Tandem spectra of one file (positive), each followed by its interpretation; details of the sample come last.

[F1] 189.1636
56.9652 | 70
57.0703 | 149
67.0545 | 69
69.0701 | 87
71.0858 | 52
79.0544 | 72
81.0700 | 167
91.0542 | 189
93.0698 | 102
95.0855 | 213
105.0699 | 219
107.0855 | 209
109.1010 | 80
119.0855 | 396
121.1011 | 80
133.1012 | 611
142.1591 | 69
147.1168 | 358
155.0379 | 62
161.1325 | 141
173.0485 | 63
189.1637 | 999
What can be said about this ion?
The ion is C14H21+. Eluted at 5.3 min.
Peak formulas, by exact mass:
  m/z 189.1637 precursor
  m/z 161.1325 C12H17+ loss of C2H4
  m/z 147.1168 C11H15+ loss of C3H6
  m/z 121.1011 C9H13+ loss of C5H8
  m/z 119.0855 C9H11+ loss of C5H10
  m/z 109.1010 C8H13+ loss of C6H8
  m/z 107.0855 C8H11+ loss of C6H10
  m/z 105.0699 C8H9+ loss of C6H12
  m/z 95.0855 C7H11+ loss of C7H10
  m/z 93.0698 C7H9+ loss of C7H12
  m/z 91.0542 C7H7+ loss of C7H14
  m/z 81.0700 C6H9+
  m/z 79.0544 C6H7+
  m/z 71.0858 C5H11+
  m/z 69.0701 C5H9+
  m/z 67.0545 C5H7+
  m/z 57.0703 C4H9+

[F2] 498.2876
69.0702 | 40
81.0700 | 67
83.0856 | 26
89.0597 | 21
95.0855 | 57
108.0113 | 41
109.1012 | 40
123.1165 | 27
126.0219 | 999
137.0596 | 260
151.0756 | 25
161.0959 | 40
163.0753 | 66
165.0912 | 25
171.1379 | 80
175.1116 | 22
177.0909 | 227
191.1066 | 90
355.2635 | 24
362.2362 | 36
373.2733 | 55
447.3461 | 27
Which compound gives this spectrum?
C26H44NO6S+; most likely C26H43NO6S as [M+H]+. No structure assigned. Eluted at 5.2 min.
Peak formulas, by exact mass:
  m/z 373.2733 C24H37O3+
  m/z 191.1066 C12H15O2+
  m/z 177.0909 C11H13O2+
  m/z 171.1379 C10H19O2+
  m/z 163.0753 C10H11O2+
  m/z 161.0959 C11H13O+
  m/z 137.0596 C8H9O2+
  m/z 126.0219 C2H8NO3S+
  m/z 109.1012 C8H13+
  m/z 108.0113 C2H6NO2S+
  m/z 95.0855 C7H11+
  m/z 81.0700 C6H9+

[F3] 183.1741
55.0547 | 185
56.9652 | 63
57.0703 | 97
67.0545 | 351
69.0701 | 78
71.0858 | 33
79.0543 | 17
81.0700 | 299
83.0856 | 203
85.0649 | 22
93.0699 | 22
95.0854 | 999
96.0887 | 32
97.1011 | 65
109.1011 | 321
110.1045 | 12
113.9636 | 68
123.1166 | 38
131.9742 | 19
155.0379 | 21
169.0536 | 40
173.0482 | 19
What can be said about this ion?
The ion is C12H23O+. Eluted at 6.2 min.
Peak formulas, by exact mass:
  m/z 109.1011 C8H13+ loss of C4H10O
  m/z 97.1011 C7H13+ loss of C5H10O
  m/z 95.0854 C7H11+ loss of C5H12O
  m/z 83.0856 C6H11+
  m/z 81.0700 C6H9+
  m/z 69.0701 C5H9+
  m/z 67.0545 C5H7+
  m/z 57.0703 C4H9+
  m/z 55.0547 C4H7+
Chance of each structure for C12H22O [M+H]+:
  dodec-6-en-2-one, CCCCCC=CCCCC(C)=O (0.05)
  not listed (0.95)

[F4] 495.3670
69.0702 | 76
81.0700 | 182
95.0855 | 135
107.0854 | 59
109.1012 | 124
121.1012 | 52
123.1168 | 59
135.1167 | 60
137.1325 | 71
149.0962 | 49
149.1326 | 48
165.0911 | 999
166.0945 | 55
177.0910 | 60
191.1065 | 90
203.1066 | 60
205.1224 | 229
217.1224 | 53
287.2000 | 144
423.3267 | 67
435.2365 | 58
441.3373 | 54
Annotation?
C29H51O6+; most likely C29H50O6 as [M+H]+. No structure assigned. Eluted at 5.5 min.
Peak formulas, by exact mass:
  m/z 441.3373 C29H45O3+ loss of 3 H2O
  m/z 423.3267 C29H43O2+ loss of H8O4
  m/z 217.1224 C14H17O2+
  m/z 205.1224 C13H17O2+
  m/z 203.1066 C13H15O2+
  m/z 191.1065 C12H15O2+
  m/z 177.0910 C11H13O2+
  m/z 165.0911 C10H13O2+
  m/z 149.1326 C11H17+
  m/z 149.0962 C10H13O+
  m/z 137.1325 C10H17+
  m/z 135.1167 C10H15+
  m/z 123.1168 C9H15+
  m/z 121.1012 C9H13+
  m/z 109.1012 C8H13+
  m/z 107.0854 C8H11+
  m/z 95.0855 C7H11+
  m/z 81.0700 C6H9+
  m/z 69.0702 C5H9+

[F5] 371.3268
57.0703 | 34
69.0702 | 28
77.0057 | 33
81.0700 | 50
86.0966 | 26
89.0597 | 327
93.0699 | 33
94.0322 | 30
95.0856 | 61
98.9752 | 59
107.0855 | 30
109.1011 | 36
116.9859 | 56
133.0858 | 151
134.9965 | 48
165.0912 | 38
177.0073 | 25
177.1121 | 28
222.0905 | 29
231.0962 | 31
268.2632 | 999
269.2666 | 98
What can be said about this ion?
The ion is C21H43N2O3+. Eluted at 5.7 min.
Peak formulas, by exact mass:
  m/z 268.2632 C17H34NO+
  m/z 95.0856 C7H11+
  m/z 81.0700 C6H9+

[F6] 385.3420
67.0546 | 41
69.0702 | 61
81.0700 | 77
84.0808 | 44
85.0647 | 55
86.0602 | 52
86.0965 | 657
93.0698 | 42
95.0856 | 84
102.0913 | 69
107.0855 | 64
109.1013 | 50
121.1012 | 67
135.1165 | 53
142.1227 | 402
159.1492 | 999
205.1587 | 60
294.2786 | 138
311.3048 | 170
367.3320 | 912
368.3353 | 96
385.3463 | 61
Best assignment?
C22H45N2O3+; most likely C22H44N2O3 as [M+H]+. No structure assigned. Eluted at 5.5 min.
Peak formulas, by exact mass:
  m/z 385.3463 precursor
  m/z 367.3320 C22H43N2O2+ loss of H2O
  m/z 311.3048 C19H39N2O+ loss of C3H6O2
  m/z 294.2786 C19H36NO+ loss of C3H9NO2
  m/z 205.1587 C14H21O+
  m/z 159.1492 C8H19N2O+
  m/z 142.1227 C8H16NO+
  m/z 135.1165 C10H15+
  m/z 121.1012 C9H13+
  m/z 109.1013 C8H13+
  m/z 107.0855 C8H11+
  m/z 102.0913 C5H12NO+
  m/z 95.0856 C7H11+
  m/z 93.0698 C7H9+
  m/z 86.0965 C5H12N+
  m/z 86.0602 C4H8NO+
  m/z 85.0647 C5H9O+
  m/z 84.0808 C5H10N+
  m/z 81.0700 C6H9+
  m/z 69.0702 C5H9+
  m/z 67.0546 C5H7+

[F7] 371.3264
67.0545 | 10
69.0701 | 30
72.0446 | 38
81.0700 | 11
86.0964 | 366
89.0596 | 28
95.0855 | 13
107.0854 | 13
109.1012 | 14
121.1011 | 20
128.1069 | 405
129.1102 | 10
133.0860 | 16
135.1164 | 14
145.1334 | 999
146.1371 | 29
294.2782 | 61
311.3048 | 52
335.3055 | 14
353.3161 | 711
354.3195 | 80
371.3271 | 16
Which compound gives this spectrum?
The ion is C21H43N2O3+. Eluted at 5.2 min.
Peak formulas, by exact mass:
  m/z 371.3271 precursor
  m/z 353.3161 C21H41N2O2+ loss of H2O
  m/z 311.3048 C19H39N2O+ loss of C2H4O2
  m/z 294.2782 C19H36NO+ loss of C2H7NO2
  m/z 145.1334 C7H17N2O+
  m/z 128.1069 C7H14NO+
  m/z 86.0964 C5H12N+

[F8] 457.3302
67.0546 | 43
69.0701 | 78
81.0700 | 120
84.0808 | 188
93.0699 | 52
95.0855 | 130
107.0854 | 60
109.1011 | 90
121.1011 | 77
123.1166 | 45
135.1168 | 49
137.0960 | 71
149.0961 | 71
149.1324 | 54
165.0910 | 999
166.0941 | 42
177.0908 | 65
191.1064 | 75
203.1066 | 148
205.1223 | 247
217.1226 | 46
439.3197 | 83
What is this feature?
Formula only (level 4): ion C29H45O4+; adduct uncertain. Eluted at 6.2 min.
Peak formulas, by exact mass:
  m/z 439.3197 C29H43O3+ loss of H2O
  m/z 217.1226 C14H17O2+
  m/z 205.1223 C13H17O2+
  m/z 203.1066 C13H15O2+
  m/z 191.1064 C12H15O2+
  m/z 177.0908 C11H13O2+
  m/z 165.0910 C10H13O2+
  m/z 149.1324 C11H17+
  m/z 149.0961 C10H13O+
  m/z 137.0960 C9H13O+
  m/z 135.1168 C10H15+
  m/z 123.1166 C9H15+
  m/z 121.1011 C9H13+
  m/z 109.1011 C8H13+
  m/z 107.0854 C8H11+
  m/z 95.0855 C7H11+
  m/z 93.0699 C7H9+
  m/z 81.0700 C6H9+
  m/z 69.0701 C5H9+
  m/z 67.0546 C5H7+

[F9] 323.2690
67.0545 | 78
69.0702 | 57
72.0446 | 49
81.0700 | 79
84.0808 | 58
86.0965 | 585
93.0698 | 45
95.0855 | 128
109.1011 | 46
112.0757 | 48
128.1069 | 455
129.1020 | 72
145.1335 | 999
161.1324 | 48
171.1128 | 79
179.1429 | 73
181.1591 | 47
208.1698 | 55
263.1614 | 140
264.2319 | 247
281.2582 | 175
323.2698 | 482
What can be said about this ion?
Best ion formula, uncertain: C19H35N2O2+. Eluted at 5.5 min.
Peak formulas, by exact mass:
  m/z 323.2698 precursor
  m/z 281.2582 C17H33N2O+ loss of C2H2O
  m/z 264.2319 C17H30NO+ loss of C2H5NO
  m/z 208.1698 C13H22NO+
  m/z 181.1591 C12H21O+
  m/z 179.1429 C12H19O+
  m/z 171.1128 C8H15N2O2+
  m/z 161.1324 C12H17+
  m/z 145.1335 C7H17N2O+
  m/z 129.1020 C6H13N2O+
  m/z 128.1069 C7H14NO+
  m/z 112.0757 C6H10NO+
  m/z 109.1011 C8H13+
  m/z 95.0855 C7H11+
  m/z 93.0698 C7H9+
  m/z 86.0965 C5H12N+
  m/z 84.0808 C5H10N+
  m/z 81.0700 C6H9+
  m/z 72.0446 C3H6NO+
  m/z 69.0702 C5H9+
  m/z 67.0545 C5H7+

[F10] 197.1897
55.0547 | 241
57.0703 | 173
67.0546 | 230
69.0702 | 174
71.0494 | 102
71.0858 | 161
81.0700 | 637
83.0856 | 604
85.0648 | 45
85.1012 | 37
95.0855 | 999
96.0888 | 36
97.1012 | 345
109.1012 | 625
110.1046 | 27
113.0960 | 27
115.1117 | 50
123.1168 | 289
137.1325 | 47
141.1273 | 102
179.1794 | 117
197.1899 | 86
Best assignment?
The ion is C13H25O+. Eluted at 5.7 min.
Peak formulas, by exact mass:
  m/z 197.1899 precursor
  m/z 179.1794 C13H23+ loss of H2O
  m/z 141.1273 C9H17O+ loss of C4H8
  m/z 137.1325 C10H17+ loss of C3H8O
  m/z 123.1168 C9H15+ loss of C4H10O
  m/z 115.1117 C7H15O+ loss of C6H10
  m/z 109.1012 C8H13+ loss of C5H12O
  m/z 97.1012 C7H13+
  m/z 95.0855 C7H11+
  m/z 85.0648 C5H9O+
  m/z 83.0856 C6H11+
  m/z 81.0700 C6H9+
  m/z 71.0858 C5H11+
  m/z 71.0494 C4H7O+
  m/z 69.0702 C5H9+
  m/z 67.0546 C5H7+
  m/z 57.0703 C4H9+
  m/z 55.0547 C4H7+

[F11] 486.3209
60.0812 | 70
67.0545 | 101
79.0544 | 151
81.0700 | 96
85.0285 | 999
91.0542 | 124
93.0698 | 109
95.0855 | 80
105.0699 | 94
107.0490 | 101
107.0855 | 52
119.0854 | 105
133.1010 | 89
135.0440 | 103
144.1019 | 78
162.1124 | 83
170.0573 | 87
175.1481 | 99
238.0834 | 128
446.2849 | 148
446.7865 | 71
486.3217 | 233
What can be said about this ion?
The ion is C29H44NO5+. Likely class: Fatty Acyls. Eluted at 6.0 min.
Peak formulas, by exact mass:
  m/z 486.3217 precursor
  m/z 238.0834 C12H14O5+•
  m/z 175.1481 C13H19+
  m/z 162.1124 C7H16NO3+
  m/z 144.1019 C7H14NO2+
  m/z 135.0440 C8H7O2+
  m/z 119.0854 C9H11+
  m/z 107.0855 C8H11+
  m/z 107.0490 C7H7O+
  m/z 105.0699 C8H9+
  m/z 95.0855 C7H11+
  m/z 93.0698 C7H9+
  m/z 91.0542 C7H7+
  m/z 85.0285 C4H5O2+
  m/z 81.0700 C6H9+
  m/z 79.0544 C6H7+
  m/z 67.0545 C5H7+
  m/z 60.0812 C3H10N+

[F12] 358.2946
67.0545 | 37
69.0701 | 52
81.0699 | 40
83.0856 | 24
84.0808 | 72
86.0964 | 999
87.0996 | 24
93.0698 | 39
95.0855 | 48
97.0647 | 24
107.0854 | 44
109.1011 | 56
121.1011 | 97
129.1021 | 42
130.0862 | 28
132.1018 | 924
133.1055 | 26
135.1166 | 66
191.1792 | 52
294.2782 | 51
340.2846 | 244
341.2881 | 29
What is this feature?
The ion is C20H40NO4+. Eluted at 5.9 min.
Peak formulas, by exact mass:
  m/z 340.2846 C20H38NO3+ loss of H2O
  m/z 294.2782 C19H36NO+ loss of CH2O2 + H2O
  m/z 191.1792 C14H23+
  m/z 135.1166 C10H15+
  m/z 132.1018 C6H14NO2+
  m/z 121.1011 C9H13+
  m/z 109.1011 C8H13+
  m/z 107.0854 C8H11+
  m/z 95.0855 C7H11+
  m/z 86.0964 C5H12N+
  m/z 84.0808 C5H10N+
  m/z 81.0699 C6H9+
  m/z 69.0701 C5H9+

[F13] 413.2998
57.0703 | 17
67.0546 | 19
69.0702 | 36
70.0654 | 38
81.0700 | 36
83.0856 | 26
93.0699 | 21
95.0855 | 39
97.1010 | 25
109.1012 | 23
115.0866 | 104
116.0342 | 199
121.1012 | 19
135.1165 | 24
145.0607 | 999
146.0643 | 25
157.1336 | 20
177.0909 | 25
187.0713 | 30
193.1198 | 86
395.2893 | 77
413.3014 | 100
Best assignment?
Precursor ion composition C22H41N2O5+; no structure assigned. Eluted at 6.2 min.
Peak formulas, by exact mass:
  m/z 413.3014 precursor
  m/z 395.2893 C22H39N2O4+ loss of H2O
  m/z 145.0607 C5H9N2O3+
  m/z 116.0342 C4H6NO3+
  m/z 115.0866 C5H11N2O+

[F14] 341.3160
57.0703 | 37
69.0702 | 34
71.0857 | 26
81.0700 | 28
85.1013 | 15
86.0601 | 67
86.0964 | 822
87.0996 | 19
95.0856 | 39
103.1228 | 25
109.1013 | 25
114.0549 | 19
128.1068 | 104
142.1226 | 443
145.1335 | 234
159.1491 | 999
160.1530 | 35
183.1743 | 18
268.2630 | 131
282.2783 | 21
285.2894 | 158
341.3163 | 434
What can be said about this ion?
C20H41N2O2+; most likely C20H40N2O2 as [M+H]+. No structure assigned. Eluted at 6.2 min.
Peak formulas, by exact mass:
  m/z 341.3163 precursor
  m/z 285.2894 C17H37N2O+ loss of C3H4O
  m/z 268.2630 C17H34NO+ loss of C3H7NO
  m/z 159.1491 C8H19N2O+
  m/z 145.1335 C7H17N2O+
  m/z 142.1226 C8H16NO+
  m/z 128.1068 C7H14NO+
  m/z 86.0964 C5H12N+
  m/z 86.0601 C4H8NO+
Chance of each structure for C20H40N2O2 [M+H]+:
  CCCCCCCCCCCC(=O)NCCCCCNC(=O)CC (in silico) (0.13)
  not listed (0.87)

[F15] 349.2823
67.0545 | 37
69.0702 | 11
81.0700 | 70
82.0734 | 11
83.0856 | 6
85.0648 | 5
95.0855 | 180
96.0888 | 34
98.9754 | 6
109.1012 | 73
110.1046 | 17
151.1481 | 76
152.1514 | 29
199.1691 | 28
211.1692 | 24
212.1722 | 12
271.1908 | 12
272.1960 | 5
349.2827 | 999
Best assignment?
C19H38N2NaO2+; most likely C19H38N2O2 as [M+Na]+. No structure assigned. Likely class: Carboximidic acids and derivatives. This ion alone may not settle the call. Eluted at 5.9 min.
Peak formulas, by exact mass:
  m/z 349.2827 precursor
  m/z 211.1692 C13H23O2+
  m/z 199.1691 C12H23O2+
  m/z 151.1481 C11H19+
  m/z 109.1012 C8H13+
  m/z 95.0855 C7H11+
  m/z 81.0700 C6H9+
  m/z 69.0702 C5H9+
  m/z 67.0545 C5H7+

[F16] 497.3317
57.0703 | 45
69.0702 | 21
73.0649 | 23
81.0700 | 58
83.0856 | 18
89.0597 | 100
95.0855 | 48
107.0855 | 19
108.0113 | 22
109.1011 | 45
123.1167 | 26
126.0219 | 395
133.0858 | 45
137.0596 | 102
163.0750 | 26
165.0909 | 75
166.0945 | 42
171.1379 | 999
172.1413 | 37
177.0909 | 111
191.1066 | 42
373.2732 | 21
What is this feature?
The ion is C24H49O10+. Eluted at 5.2 min.
Peak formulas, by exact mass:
  m/z 191.1066 C12H15O2+
  m/z 177.0909 C11H13O2+
  m/z 171.1379 C10H19O2+
  m/z 165.0909 C10H13O2+
  m/z 137.0596 C8H9O2+
  m/z 109.1011 C8H13+
  m/z 95.0855 C7H11+
  m/z 89.0597 C4H9O2+
  m/z 81.0700 C6H9+
  m/z 57.0703 C4H9+

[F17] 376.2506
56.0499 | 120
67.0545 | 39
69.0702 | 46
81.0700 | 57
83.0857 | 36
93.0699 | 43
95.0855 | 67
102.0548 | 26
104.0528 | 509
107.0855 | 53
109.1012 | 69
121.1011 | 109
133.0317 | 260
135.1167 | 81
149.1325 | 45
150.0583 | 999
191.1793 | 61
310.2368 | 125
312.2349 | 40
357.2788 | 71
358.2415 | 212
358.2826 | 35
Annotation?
C19H38NO4S+; most likely C19H37NO4S as [M+H]+. No structure assigned. Eluted at 5.6 min.
Peak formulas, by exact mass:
  m/z 358.2415 C19H36NO3S+ loss of H2O
  m/z 310.2368 C18H32NO3+ loss of CH6OS
  m/z 191.1793 C14H23+
  m/z 150.0583 C5H12NO2S+
  m/z 149.1325 C11H17+
  m/z 135.1167 C10H15+
  m/z 133.0317 C5H9O2S+
  m/z 121.1011 C9H13+
  m/z 109.1012 C8H13+
  m/z 107.0855 C8H11+
  m/z 104.0528 C4H10NS+
  m/z 95.0855 C7H11+
  m/z 93.0699 C7H9+
  m/z 81.0700 C6H9+
  m/z 69.0702 C5H9+
  m/z 56.0499 C3H6N+
Chance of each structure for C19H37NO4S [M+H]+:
  3-hydroxytetradecanoyl methionine, CCCCCCCCCCCC(O)CC(=O)NC(CCSC)C(=O)O (in silico) (0.21)
  not listed (0.79)

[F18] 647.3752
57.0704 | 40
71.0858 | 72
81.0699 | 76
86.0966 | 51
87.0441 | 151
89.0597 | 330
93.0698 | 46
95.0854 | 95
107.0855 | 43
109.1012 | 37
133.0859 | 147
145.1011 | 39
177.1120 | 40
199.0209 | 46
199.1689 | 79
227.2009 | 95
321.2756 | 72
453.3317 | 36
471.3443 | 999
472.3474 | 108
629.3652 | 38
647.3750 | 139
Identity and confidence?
C34H56NaO10+; most likely C34H56O10 as [M+Na]+. No structure assigned. Eluted at 5.9 min.
Peak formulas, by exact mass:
  m/z 647.3750 precursor
  m/z 471.3443 C28H48NaO4+
  m/z 321.2756 C19H38NaO2+
  m/z 227.2009 C14H27O2+
  m/z 199.1689 C12H23O2+
  m/z 199.0209 C6H8NaO6+
  m/z 107.0855 C8H11+
  m/z 95.0854 C7H11+
  m/z 93.0698 C7H9+
  m/z 87.0441 C4H7O2+
  m/z 81.0699 C6H9+
  m/z 71.0858 C5H11+

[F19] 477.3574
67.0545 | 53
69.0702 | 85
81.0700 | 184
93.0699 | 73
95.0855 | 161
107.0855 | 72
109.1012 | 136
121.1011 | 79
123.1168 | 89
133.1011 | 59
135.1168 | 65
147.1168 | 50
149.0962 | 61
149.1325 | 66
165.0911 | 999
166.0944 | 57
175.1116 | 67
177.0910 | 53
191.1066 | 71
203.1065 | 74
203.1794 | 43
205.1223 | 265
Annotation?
The ion is C29H49O5+. Likely class: Prenol lipids. Eluted at 5.6 min.
Peak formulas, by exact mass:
  m/z 205.1223 C13H17O2+
  m/z 203.1794 C15H23+
  m/z 203.1065 C13H15O2+
  m/z 191.1066 C12H15O2+
  m/z 177.0910 C11H13O2+
  m/z 175.1116 C12H15O+
  m/z 165.0911 C10H13O2+
  m/z 149.1325 C11H17+
  m/z 149.0962 C10H13O+
  m/z 147.1168 C11H15+
  m/z 135.1168 C10H15+
  m/z 123.1168 C9H15+
  m/z 121.1011 C9H13+
  m/z 109.1012 C8H13+
  m/z 107.0855 C8H11+
  m/z 95.0855 C7H11+
  m/z 93.0699 C7H9+
  m/z 81.0700 C6H9+
  m/z 69.0702 C5H9+
  m/z 67.0545 C5H7+

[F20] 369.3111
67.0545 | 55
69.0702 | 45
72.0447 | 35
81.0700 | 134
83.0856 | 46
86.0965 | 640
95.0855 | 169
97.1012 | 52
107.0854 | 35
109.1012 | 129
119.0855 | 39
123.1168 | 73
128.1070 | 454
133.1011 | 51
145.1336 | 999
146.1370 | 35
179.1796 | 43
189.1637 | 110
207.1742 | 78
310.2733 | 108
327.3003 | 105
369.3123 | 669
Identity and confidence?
C21H41N2O3+; most likely C21H40N2O3 as [M+H]+. No structure assigned. Eluted at 5.4 min.
Peak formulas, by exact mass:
  m/z 369.3123 precursor
  m/z 327.3003 C19H39N2O2+ loss of C2H2O
  m/z 310.2733 C19H36NO2+ loss of C2H5NO
  m/z 207.1742 C14H23O+
  m/z 189.1637 C14H21+
  m/z 179.1796 C13H23+
  m/z 145.1336 C7H17N2O+
  m/z 128.1070 C7H14NO+
  m/z 123.1168 C9H15+
  m/z 109.1012 C8H13+
  m/z 97.1012 C7H13+
  m/z 95.0855 C7H11+
  m/z 86.0965 C5H12N+
  m/z 83.0856 C6H11+
  m/z 81.0700 C6H9+
  m/z 69.0702 C5H9+
  m/z 67.0545 C5H7+

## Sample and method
Organism: Homo sapiens
Mass spectrometer: Q Exactive
Study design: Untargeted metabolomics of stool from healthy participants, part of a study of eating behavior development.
Run details: material: stool; method: C18 RP-UHPLC, Q Exactive, positive mode; extract: ethanol-water (9:1); clinical group: healthy
Project: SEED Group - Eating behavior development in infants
Tags: Metabolomics
